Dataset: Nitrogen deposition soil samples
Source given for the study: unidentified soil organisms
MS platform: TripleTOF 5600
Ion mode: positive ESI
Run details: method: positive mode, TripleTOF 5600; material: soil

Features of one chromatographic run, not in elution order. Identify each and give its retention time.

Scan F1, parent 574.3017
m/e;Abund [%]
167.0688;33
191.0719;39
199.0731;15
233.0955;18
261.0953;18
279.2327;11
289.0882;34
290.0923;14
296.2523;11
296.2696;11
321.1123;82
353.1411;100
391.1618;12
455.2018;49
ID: Ion formula C31H44NO9+; adduct and structure open. Likely class: 2-arylbenzofuran flavonoids. RT = 414 s.
Peaks:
  191.0719 C14H9N+•
  233.0955 C17H13O+
  279.2327 C18H31O2+
  353.1411 C21H21O5+
  391.1618 C20H25NO7+•

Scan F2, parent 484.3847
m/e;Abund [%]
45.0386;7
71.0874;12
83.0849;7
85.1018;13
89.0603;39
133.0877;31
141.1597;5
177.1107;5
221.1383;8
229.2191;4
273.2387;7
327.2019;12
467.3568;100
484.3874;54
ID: Ion formula C24H54NO8+; adduct and structure open. RT = 432 s.
Peaks:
  83.0849 C6H11+
  85.1018 C6H13+
  89.0603 C4H9O2+
  221.1383 C10H21O5+
  327.2019 C14H31O8+ (loss of C10H23N)
  467.3568 C24H51O8+ (loss of NH3)
  484.3874 C24H54NO8+ (precursor)

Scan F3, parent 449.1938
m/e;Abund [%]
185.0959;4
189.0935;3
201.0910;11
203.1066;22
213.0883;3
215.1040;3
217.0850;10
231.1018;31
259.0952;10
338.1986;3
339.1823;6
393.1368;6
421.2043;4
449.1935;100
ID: Ion formula C27H29O6+; adduct and structure open. RT = 506 s.
Peaks:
  185.0959 C13H13O+
  201.0910 C13H13O2+
  203.1066 C13H15O2+
  217.0850 C13H13O3+
  231.1018 C14H15O3+
  259.0952 C15H15O4+ (loss of C12H14O2)
  421.2043 C26H29O5+ (loss of CO)
  449.1935 C27H29O6+ (precursor)

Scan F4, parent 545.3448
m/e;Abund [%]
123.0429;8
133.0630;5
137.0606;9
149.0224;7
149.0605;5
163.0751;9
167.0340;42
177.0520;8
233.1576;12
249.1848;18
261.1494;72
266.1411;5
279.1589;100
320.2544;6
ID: Ion C32H49O7+, likely [M+H]+ of C32H48O7; structure open. Likely class: Benzene and substituted derivatives. RT = 447 s.
Peaks:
  137.0606 C8H9O2+
  149.0605 C9H9O2+
  163.0751 C10H11O2+
  167.0340 C8H7O4+
  249.1848 C16H25O2+
  261.1494 C16H21O3+
  279.1589 C16H23O4+

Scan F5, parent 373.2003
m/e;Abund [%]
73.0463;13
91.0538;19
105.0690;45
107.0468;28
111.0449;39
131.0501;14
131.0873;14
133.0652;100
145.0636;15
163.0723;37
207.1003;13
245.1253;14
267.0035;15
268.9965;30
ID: Ion formula C22H29O5+; adduct and structure open. This ion alone may not settle the call. RT = 456 s.
Peaks:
  91.0538 C7H7+
  105.0690 C8H9+
  111.0449 C6H7O2+
  131.0501 C9H7O+
  133.0652 C9H9O+

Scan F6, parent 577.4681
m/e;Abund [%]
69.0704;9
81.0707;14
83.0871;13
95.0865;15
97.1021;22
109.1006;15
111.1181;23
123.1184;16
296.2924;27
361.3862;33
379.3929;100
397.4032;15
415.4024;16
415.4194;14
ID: Ion formula C32H65O8+; adduct and structure open. This ion alone may not settle the call. RT = 533 s.
Peaks:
  69.0704 C5H9+
  81.0707 C6H9+
  95.0865 C7H11+
  97.1021 C7H13+
  109.1006 C8H13+
  379.3929 C26H51O+ (loss of C6H14O7)
  397.4032 C26H53O2+ (loss of C6H12O6)

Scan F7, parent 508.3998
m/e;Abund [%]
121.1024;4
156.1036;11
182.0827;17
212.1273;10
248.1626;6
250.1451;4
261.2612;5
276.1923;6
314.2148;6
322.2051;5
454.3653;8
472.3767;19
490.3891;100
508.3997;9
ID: Ion C30H54NO5+, likely [M+H]+ of C30H53NO5; structure open. RT = 565 s.
Peaks:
  212.1273 C11H18NO3+
  250.1451 C14H20NO3+
  472.3767 C30H50NO3+ (loss of 2 H2O)
  490.3891 C30H52NO4+ (loss of H2O)
  508.3997 C30H54NO5+ (precursor)

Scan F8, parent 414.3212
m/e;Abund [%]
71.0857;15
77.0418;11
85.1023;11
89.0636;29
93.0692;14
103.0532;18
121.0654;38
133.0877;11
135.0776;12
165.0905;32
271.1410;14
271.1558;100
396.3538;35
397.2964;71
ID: Ion C23H44NO5+, likely [M+NH4]+ of C23H40O5; structure open. RT = 467 s.
Peaks:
  71.0857 C5H11+
  85.1023 C6H13+
  93.0692 C7H9+
  121.0654 C8H9O+
  165.0905 C10H13O2+
  271.1558 C14H23O5+ (loss of C9H21N)
  397.2964 C23H41O5+ (loss of NH3)
Structure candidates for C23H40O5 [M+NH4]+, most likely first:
  CCCCCCC(C)(C)c1ccc(OCCOCCOCCOCCO)cc1, p=0.30
  none of these, p=0.70

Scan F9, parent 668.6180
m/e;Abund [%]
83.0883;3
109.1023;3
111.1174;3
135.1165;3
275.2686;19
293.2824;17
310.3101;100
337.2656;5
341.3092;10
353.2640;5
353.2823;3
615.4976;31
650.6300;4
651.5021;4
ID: Ion formula C41H82NO5+; adduct and structure open. RT = 567 s.
Peaks:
  293.2824 C20H37O+
  310.3101 C20H40NO+
  341.3092 C24H39N+•

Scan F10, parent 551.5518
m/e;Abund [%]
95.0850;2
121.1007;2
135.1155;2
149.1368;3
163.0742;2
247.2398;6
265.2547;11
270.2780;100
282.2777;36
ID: Ion formula C35H71N2O2+; adduct and structure open. RT = 536 s.
Peaks:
  247.2398 C13H31N2O2+
  265.2547 C18H33O+
  270.2780 C17H36NO+
  282.2777 C18H36NO+

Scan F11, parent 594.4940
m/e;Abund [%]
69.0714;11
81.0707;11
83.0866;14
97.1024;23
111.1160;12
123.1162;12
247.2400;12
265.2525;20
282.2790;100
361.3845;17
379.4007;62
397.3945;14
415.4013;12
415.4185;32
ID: Ion formula C32H68NO8+; adduct and structure open. RT = 533 s.
Peaks:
  81.0707 C6H9+
  83.0866 C6H11+
  97.1024 C7H13+
  111.1160 C8H15+
  123.1162 C9H15+
  265.2525 C18H33O+
  282.2790 C18H36NO+
  415.4185 C29H53N+•

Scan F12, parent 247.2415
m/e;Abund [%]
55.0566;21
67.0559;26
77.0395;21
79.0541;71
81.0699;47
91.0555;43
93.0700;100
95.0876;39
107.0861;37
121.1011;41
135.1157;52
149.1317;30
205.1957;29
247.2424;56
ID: Ion formula C18H31+; adduct and structure open. RT = 527 s.
Peaks:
  77.0395 C6H5+ (loss of C12H26)
  79.0541 C6H7+ (loss of C12H24)
  81.0699 C6H9+ (loss of C12H22)
  93.0700 C7H9+ (loss of C11H22)
  107.0861 C8H11+ (loss of C10H20)
  121.1011 C9H13+ (loss of C9H18)
  149.1317 C11H17+ (loss of C7H14)
  205.1957 C15H25+ (loss of C3H6)
  247.2424 C18H31+ (precursor)

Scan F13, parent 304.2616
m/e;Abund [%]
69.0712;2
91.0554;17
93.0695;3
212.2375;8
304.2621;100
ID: Ion formula C18H35NNaO+; adduct and structure open. This ion alone may not settle the call. RT = 526 s.
Peaks:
  91.0554 C7H7+
  93.0695 C7H9+
  212.2375 C14H30N+ (loss of C4H5NaO)
  304.2621 C18H35NNaO+ (precursor)

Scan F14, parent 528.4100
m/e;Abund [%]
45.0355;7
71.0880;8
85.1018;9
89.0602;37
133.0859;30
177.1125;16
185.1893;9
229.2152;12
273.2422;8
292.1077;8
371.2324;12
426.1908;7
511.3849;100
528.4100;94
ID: Ion C26H58NO9+, likely [M+NH4]+ of C26H54O9; structure open. Likely class: Organooxygen compounds. RT = 431 s.
Peaks:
  85.1018 C6H13+
  89.0602 C4H9O2+
  133.0859 C6H13O3+
  177.1125 C8H17O4+
  185.1893 C12H25O+
  229.2152 C14H29O2+
  273.2422 C16H33O3+
  511.3849 C26H55O9+ (loss of NH3)
  528.4100 C26H58NO9+ (precursor)
Structure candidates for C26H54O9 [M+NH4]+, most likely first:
  CCCCCCCCCCOCCOCCOCCOCCOCCOCCOCCOCCO, p=0.59
  CC(C)CCCCCCCOCCOCCOCCOCCOCCOCCOCCOCCO, p=0.04
  none of these, p=0.37

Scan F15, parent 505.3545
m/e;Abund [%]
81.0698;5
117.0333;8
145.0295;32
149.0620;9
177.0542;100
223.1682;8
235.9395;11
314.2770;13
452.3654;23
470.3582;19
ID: Ion C30H49O6+, likely [M+H]+ of C30H48O6; structure open. Likely class: Cinnamic acids and derivatives. RT = 543 s.
Peaks:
  81.0698 C6H9+
  117.0333 C8H5O+
  145.0295 C9H5O2+
  177.0542 C10H9O3+
  223.1682 C14H23O2+
Structure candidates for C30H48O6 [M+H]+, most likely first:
  COc1cc(C=CC(=O)OCCCCCCCCCCCCCCCCCCCC(=O)O)ccc1O (in silico), p=0.15
  none of these, p=0.85

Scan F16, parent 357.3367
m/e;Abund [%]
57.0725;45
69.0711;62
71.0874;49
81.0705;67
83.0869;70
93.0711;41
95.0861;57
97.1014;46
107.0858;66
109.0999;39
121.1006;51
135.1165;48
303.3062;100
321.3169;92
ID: Ion C22H45O3+, likely [M+H]+ of C22H44O3; structure open. RT = 542 s.
Peaks:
  69.0711 C5H9+
  81.0705 C6H9+
  93.0711 C7H9+
  95.0861 C7H11+
  97.1014 C7H13+
  107.0858 C8H11+
  121.1006 C9H13+
  135.1165 C10H15+
  303.3062 C22H39+ (loss of 3 H2O)
  321.3169 C22H41O+ (loss of 2 H2O)
Structure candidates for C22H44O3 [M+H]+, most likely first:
  22-hydroxydocosanoate, O=C(O)CCCCCCCCCCCCCCCCCCCCCO, p=0.24
  none of these, p=0.76

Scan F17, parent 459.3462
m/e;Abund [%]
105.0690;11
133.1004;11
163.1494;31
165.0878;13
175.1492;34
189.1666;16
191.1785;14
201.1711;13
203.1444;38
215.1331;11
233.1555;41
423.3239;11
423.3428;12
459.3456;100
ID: Ion formula C29H47O4+; adduct and structure open. RT = 517 s.
Peaks:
  105.0690 C8H9+
  133.1004 C10H13+
  163.1494 C12H19+
  175.1492 C13H19+
  191.1785 C14H23+
  203.1444 C14H19O+
  233.1555 C15H21O2+
  423.3239 C29H43O2+ (loss of 2 H2O)
  459.3456 C29H47O4+ (precursor)

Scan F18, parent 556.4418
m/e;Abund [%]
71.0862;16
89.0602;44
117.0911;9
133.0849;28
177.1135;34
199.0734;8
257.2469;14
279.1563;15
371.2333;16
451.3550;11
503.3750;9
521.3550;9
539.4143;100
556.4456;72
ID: Ion C28H62NO9+, likely [M+NH4]+ of C28H58O9; structure open. Likely class: Organooxygen compounds. RT = 479 s.
Peaks:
  71.0862 C5H11+
  89.0602 C4H9O2+
  117.0911 C6H13O2+
  177.1135 C8H17O4+
  257.2469 C16H33O2+
  539.4143 C28H59O9+ (loss of NH3)
  556.4456 C28H62NO9+ (precursor)
Structure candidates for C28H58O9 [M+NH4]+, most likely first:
  Octaethylene glycol monododecyl ether, CCCCCCCCCCCCOCCOCCOCCOCCOCCOCCOCCOCCO, p=0.49
  CCCCCCOCCOCCOCCOCCOCCOCCOCCOCCOCCCCCC, p=0.04
  none of these, p=0.47

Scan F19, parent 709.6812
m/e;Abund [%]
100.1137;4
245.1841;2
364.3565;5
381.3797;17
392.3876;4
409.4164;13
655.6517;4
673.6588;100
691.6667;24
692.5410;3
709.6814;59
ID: Ion C44H89N2O4+, likely [M+H]+ of C44H88N2O4; structure open. Likely class: Fatty Acyls. RT = 570 s.
Peaks:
  364.3565 C24H46NO+
  392.3876 C26H50NO+
  409.4164 C26H53N2O+
  655.6517 C44H83N2O+ (loss of 3 H2O)
  673.6588 C44H85N2O2+ (loss of 2 H2O)
  709.6814 C44H89N2O4+ (precursor)
Structure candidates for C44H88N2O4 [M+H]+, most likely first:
  CCCCCCC(O)CCCCCCCCCCC(=O)NCCCCCCCCNC(=O)CCCCCCCCCCC(O)CCCCCC (in silico), p=0.13
  2-hydroxy-N-[4-(2-hydroxyicosanoylamino)butyl]icosanamide, CCCCCCCCCCCCCCCCCCC(O)C(=O)NCCCCNC(=O)C(O)CCCCCCCCCCCCCCCCCC, p=0.04
  CCCCCCCCC(O)CCCCCCCCCCC(=O)NCCCCCCNC(=O)CCCCCCCCCCC(O)CCCCCC (in silico), p=0.03
  none of these, p=0.80

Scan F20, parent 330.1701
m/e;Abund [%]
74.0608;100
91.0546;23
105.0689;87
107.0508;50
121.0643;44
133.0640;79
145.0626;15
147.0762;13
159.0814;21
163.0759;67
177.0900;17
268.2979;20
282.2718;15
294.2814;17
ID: Ion formula C19H24NO4+; adduct and structure open. This ion alone may not settle the call. RT = 442 s.
Peaks:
  74.0608 C3H8NO+
  91.0546 C7H7+
  121.0643 C8H9O+
  133.0640 C9H9O+ (loss of C10H15NO3)
  159.0814 C11H11O+ (loss of C8H13NO3)
  163.0759 C10H11O2+ (loss of C9H13NO2)

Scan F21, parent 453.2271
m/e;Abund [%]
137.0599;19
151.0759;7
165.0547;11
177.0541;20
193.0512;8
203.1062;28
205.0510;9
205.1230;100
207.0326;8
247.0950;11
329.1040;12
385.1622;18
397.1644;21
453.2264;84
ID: Ion C27H33O6+, likely [M+H]+ of C27H32O6; structure open. Likely class: Isoflavonoids. RT = 443 s.
Peaks:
  137.0599 C8H9O2+
  151.0759 C9H11O2+
  165.0547 C9H9O3+
  177.0541 C10H9O3+
  203.1062 C13H15O2+
  205.0510 C11H9O4+
  205.1230 C13H17O2+
  329.1040 C18H17O6+ (loss of C9H16)
  397.1644 C23H25O6+ (loss of C4H8)
  453.2264 C27H33O6+ (precursor)

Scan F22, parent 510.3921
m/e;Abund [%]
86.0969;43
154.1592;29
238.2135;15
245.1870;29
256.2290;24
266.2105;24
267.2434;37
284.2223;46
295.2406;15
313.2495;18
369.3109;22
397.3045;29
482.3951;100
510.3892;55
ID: Ion C28H52N3O5+, likely [M+H]+ of C28H51N3O5; structure open. Likely class: Peptidomimetics. RT = 490 s.
Peaks:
  86.0969 C5H12N+
  154.1592 C10H20N+
  245.1870 C12H25N2O3+
  256.2290 C15H30NO2+
  266.2105 C16H28NO2+
  267.2434 C16H31N2O+
  284.2223 C16H30NO3+
  313.2495 C17H33N2O3+ (loss of C11H19NO2)
  369.3109 C21H41N2O3+ (loss of C7H11NO2)
  397.3045 C22H41N2O4+ (loss of C6H11NO)
  482.3951 C27H52N3O4+ (loss of CO)
  510.3892 C28H52N3O5+ (precursor)

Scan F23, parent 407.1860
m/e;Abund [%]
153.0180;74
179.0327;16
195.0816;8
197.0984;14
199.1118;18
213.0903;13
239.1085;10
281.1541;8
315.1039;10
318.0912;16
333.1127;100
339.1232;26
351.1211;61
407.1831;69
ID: Ion C25H27O5+, likely [M+H]+ of C25H26O5; structure open. Likely class: Flavonoids. RT = 461 s.
Peaks:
  153.0180 C7H5O4+
  195.0816 C14H11O+
  199.1118 C14H15O+
  213.0903 C14H13O2+ (loss of C11H14O3)
  239.1085 C16H15O2+ (loss of C9H12O3)
  281.1541 C19H21O2+ (loss of C6H6O3)
  318.0912 C20H14O4+•
  333.1127 C21H17O4+ (loss of C4H10O)
  339.1232 C20H19O5+ (loss of C5H8)
  351.1211 C21H19O5+ (loss of C4H8)
  407.1831 C25H27O5+ (precursor)
Structure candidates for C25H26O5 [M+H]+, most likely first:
  Sigmoidin E, CC(C)=CCc1cc(C2CC(=O)c3c(O)cc(O)cc3O2)cc2c1OC(C)(C)C=C2, p=0.46
  none of these, p=0.54

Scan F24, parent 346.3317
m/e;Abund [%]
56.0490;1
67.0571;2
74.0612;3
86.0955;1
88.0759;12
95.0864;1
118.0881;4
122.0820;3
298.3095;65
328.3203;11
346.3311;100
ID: Ion formula C20H44NO3+; adduct and structure open. Likely class: Organonitrogen compounds. RT = 444 s.
Peaks:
  74.0612 C3H8NO+
  88.0759 C4H10NO+
  122.0820 C4H12NO3+
  298.3095 C19H40NO+ (loss of CH4O2)
  328.3203 C20H42NO2+ (loss of H2O)
  346.3311 C20H44NO3+ (precursor)
Structure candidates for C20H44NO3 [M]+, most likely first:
  CCCCCCCCCCCCCCCC[N+](O)(CCO)CCO (in silico), p=0.18
  none of these, p=0.82

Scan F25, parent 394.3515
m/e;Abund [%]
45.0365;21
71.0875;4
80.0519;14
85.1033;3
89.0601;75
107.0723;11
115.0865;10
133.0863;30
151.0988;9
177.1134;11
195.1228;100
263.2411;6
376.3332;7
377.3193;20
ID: Ion C21H48NO5+, likely [M+NH4]+ of C21H44O5; structure open. Likely class: Organooxygen compounds. RT = 502 s.
Peaks:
  195.1228 C8H19O5+ (loss of C13H29N)
Structure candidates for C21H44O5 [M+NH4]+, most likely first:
  2-[2-[2-(2-tridecoxyethoxy)ethoxy]ethoxy]ethanol, CCCCCCCCCCCCCOCCOCCOCCOCCO, p=0.13
  2-[2-[2-(2-tridecan-7-yloxyethoxy)ethoxy]ethoxy]ethanol, CCCCCCC(CCCCCC)OCCOCCOCCOCCO, p=0.06
  CCCCCCCCCCCC(C)OCCOCCOCCOCCO (in silico), p=0.04
  none of these, p=0.77

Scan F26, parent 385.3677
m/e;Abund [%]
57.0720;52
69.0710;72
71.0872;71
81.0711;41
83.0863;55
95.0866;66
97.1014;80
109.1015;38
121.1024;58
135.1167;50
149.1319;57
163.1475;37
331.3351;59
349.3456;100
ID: Ion C24H49O3+, likely [M+H]+ of C24H48O3; structure open. RT = 570 s.
Peaks:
  69.0710 C5H9+
  81.0711 C6H9+
  83.0863 C6H11+
  95.0866 C7H11+
  97.1014 C7H13+
  109.1015 C8H13+
  121.1024 C9H13+
  135.1167 C10H15+
  149.1319 C11H17+
  163.1475 C12H19+
  331.3351 C24H43+ (loss of 3 H2O)
  349.3456 C24H45O+ (loss of 2 H2O)

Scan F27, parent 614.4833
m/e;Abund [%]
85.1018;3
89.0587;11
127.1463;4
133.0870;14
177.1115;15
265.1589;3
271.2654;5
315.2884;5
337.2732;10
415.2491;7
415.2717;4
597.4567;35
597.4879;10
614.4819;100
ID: Ion C31H68NO10+, likely [M+NH4]+ of C31H64O10; structure open. Likely class: Organooxygen compounds. RT = 469 s.
Peaks:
  85.1018 C6H13+
  133.0870 C6H13O3+
  177.1115 C8H17O4+
  265.1589 C19H21O+
  271.2654 C17H35O2+
  315.2884 C19H39O3+
  337.2732 C21H37O3+
  597.4567 C31H65O10+ (loss of NH3)
  614.4819 C31H68NO10+ (precursor)
Structure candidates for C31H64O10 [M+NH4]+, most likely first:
  CCCCCCCCCCCCCOCCOCCOCCOCCOCCOCCOCCOCCOCCO, p=0.27
  CC(C)CCCCCCCCCCOCCOCCOCCOCCOCCOCCOCCOCCOCCO, p=0.08
  none of these, p=0.65

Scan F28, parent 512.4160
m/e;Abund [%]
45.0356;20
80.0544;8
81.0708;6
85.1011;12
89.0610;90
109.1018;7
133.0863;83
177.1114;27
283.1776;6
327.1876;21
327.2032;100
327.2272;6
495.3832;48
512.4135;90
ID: Ion C26H58NO8+, likely [M+NH4]+ of C26H54O8; structure open. Likely class: Organooxygen compounds. RT = 474 s.
Peaks:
  81.0708 C6H9+
  85.1011 C6H13+
  109.1018 C8H13+
  133.0863 C6H13O3+
  177.1114 C8H17O4+
  327.2032 C14H31O8+ (loss of C12H27N)
  512.4135 C26H58NO8+ (precursor)
Structure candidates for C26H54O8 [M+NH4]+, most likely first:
  Dodecylheptaglycol, CCCCCCCCCCCCOCCOCCOCCOCCOCCOCCOCCO, p=0.30
  CCCCCCCCCCC(C)OCCOCCOCCOCCOCCOCCOCCO (in silico), p=0.05
  none of these, p=0.65

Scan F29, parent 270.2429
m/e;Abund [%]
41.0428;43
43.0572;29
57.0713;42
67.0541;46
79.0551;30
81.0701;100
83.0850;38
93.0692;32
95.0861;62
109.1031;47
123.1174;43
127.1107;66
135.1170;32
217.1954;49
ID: Ion formula C16H32NO2+; adduct and structure open. RT = 400 s.
Peaks:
  67.0541 C5H7+
  79.0551 C6H7+ (loss of C10H25NO2)
  81.0701 C6H9+ (loss of C10H23NO2)
  83.0850 C6H11+ (loss of C10H21NO2)
  93.0692 C7H9+ (loss of C9H23NO2)
  95.0861 C7H11+ (loss of C9H21NO2)
  123.1174 C9H15+ (loss of C7H17NO2)
  135.1170 C10H15+ (loss of C6H17NO2)
  217.1954 C16H25+ (loss of 2 H2O + NH3)

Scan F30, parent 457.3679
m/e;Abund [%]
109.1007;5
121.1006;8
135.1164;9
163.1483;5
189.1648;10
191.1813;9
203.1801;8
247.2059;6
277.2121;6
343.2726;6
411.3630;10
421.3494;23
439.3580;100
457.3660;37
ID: Ion formula C30H49O3+; adduct and structure open. RT = 555 s.
Peaks:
  109.1007 C8H13+
  121.1006 C9H13+
  135.1164 C10H15+
  163.1483 C12H19+
  189.1648 C14H21+
  203.1801 C15H23+
  247.2059 C17H27O+
  411.3630 C29H47O+ (loss of CH2O2)
  421.3494 C30H45O+ (loss of 2 H2O)
  439.3580 C30H47O2+ (loss of H2O)
  457.3660 C30H49O3+ (precursor)
